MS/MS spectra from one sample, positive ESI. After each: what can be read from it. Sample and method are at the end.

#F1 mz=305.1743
79.0544 | 0.408 (C6H7+) / 81.0700 | 0.369 (C6H9+) / 91.0542 | 0.278 (C7H7+) / 93.0699 | 0.438 (C7H9+) / 95.0855 | 0.282 (C7H11+) / 105.0700 | 0.232 (C8H9+) / 107.0855 | 0.327 (C8H11+) / 109.0648 | 0.326 (C7H9O+) / 119.0856 | 0.334 (C9H11+) / 121.1012 | 0.254 (C9H13+) / 123.0804 | 0.147 (C8H11O+) / 131.0856 | 0.205 (C10H11+) / 135.0804 | 0.288 (C9H11O+) / 137.0596 | 0.258 (C8H9O2+) / 139.1117 | 0.155 (C9H15O+) / 147.0803 | 0.148 (C10H11O+) / 149.0962 | 0.212 (C10H13O+) / 175.0755 | 0.234 (C11H11O2+) / 259.1691 | 0.406 (C17H23O2+) / 269.1534 | 0.152 (C18H21O2+) / 287.1638 | 0.779 (C18H23O3+) / 305.1740 | 1.000 (precursor)
-> The ion is C18H25O4+. RT = 605 s

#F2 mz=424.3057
79.0545 | 0.102 (C6H7+) / 81.0701 | 0.168 (C6H9+) / 83.0858 | 0.045 (C6H11+) / 86.0966 | 0.123 (C5H12N+) / 91.0543 | 0.055 (C7H7+) / 93.0700 | 0.100 (C7H9+) / 95.0856 | 0.117 (C7H11+) / 97.1013 | 0.051 (C7H13+) / 105.0699 | 0.074 (C8H9+) / 107.0855 | 0.098 (C8H11+) / 109.1013 | 0.059 (C8H13+) / 119.0857 | 0.059 (C9H11+) / 121.1014 | 0.068 (C9H13+) / 133.1013 | 0.049 (C10H13+) / 194.1176 | 0.089 (C11H16NO2+) / 250.1803 | 0.100 (C15H24NO2+) / 268.1906 | 0.074 (C15H26NO3+) / 270.2065 | 0.053 (C15H28NO3+) / 360.2894 | 0.069 (C23H38NO2+) / 378.3007 | 0.731 (C23H40NO3+) / 406.3016 | 0.051 / 424.3065 | 1.000 (precursor)
-> The ion is C24H42NO5+. RT = 610 s

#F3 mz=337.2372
79.0544 | 0.299 (C6H7+) / 81.0700 | 0.777 (C6H9+) / 91.0543 | 0.179 (C7H7+) / 93.0699 | 0.345 (C7H9+) / 95.0492 | 0.193 (C6H7O+) / 95.0855 | 0.260 (C7H11+) / 99.0805 | 1.000 (C6H11O+) / 105.0699 | 0.188 (C8H9+) / 107.0855 | 0.220 (C8H11+) / 109.0648 | 0.422 (C7H9O+) / 119.0855 | 0.148 (C9H11+) / 121.1012 | 0.164 (C9H13+) / 127.0754 | 0.324 (C7H11O2+) / 131.0856 | 0.198 (C10H11+) / 135.0806 | 0.144 (C9H11O+) / 145.1012 | 0.168 (C11H13+) / 149.0961 | 0.144 (C10H13O+) / 159.1169 | 0.154 (C12H15+) / 273.1845 | 0.342 (C18H25O2+) / 291.1950 | 0.469 (C18H27O3+) / 319.2263 | 0.193 (C20H31O3+) / 337.2375 | 0.269 (precursor)
-> The ion is C20H33O4+. RT = 603 s

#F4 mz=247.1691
79.0545 | 0.156 (C6H7+) / 81.0701 | 0.157 (C6H9+) / 91.0543 | 0.220 (C7H7+) / 93.0700 | 0.142 (C7H9+) / 95.0856 | 0.112 (C7H11+) / 105.0700 | 0.225 (C8H9+) / 107.0856 | 0.133 (C8H11+) / 117.0699 | 0.110 (C9H9+) / 119.0856 | 0.190 (C9H11+) / 131.0856 | 0.203 (C10H11+) / 133.1013 | 0.183 (C10H13+) / 135.0805 | 0.100 (C9H11O+) / 145.1013 | 0.234 (C11H13+) / 149.0963 | 0.138 (C10H13O+) / 159.1170 | 0.125 (C12H15+) / 163.1120 | 0.096 (C11H15O+) / 169.1013 | 0.103 (C13H13+) / 187.1482 | 0.104 (C14H19+) / 201.1638 | 0.204 (C15H21+) / 211.1483 | 0.133 (C16H19+) / 229.1591 | 0.336 (C16H21O+) / 247.1693 | 1.000 (precursor)
-> The ion is C16H23O2+. RT = 612 s

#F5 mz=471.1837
79.0548 | 0.011 / 85.0290 | 0.011 / 95.0858 | 0.012 / 107.0859 | 0.012 / 109.1017 | 0.016 / 136.0616 | 0.019 / 223.1308 | 0.171 (C11H20NaO3+) / 245.0634 | 0.021 (C8H14NaO7+) / 265.1418 | 0.020 (C13H22NaO4+) / 271.0430 | 0.012 / 289.0524 | 0.011 / 385.1838 | 0.082 (C17H30NaO8+) / 427.1937 | 0.485 (C19H32NaO9+) / 471.1833 | 1.000 (precursor)
-> Likely formula C20H32O11 ([M+Na]+, ion C20H32NaO11+). RT = 606 s

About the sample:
Source: Solanum lycopersicum
Mass spectrometer: Q Exactive
Run details: material: Seedling; time: 24h; extract: methanol-water (1:1); method: Scherzo column, positive ESI, Q Exactive
Project: Tomato Endophyte Positive Mode
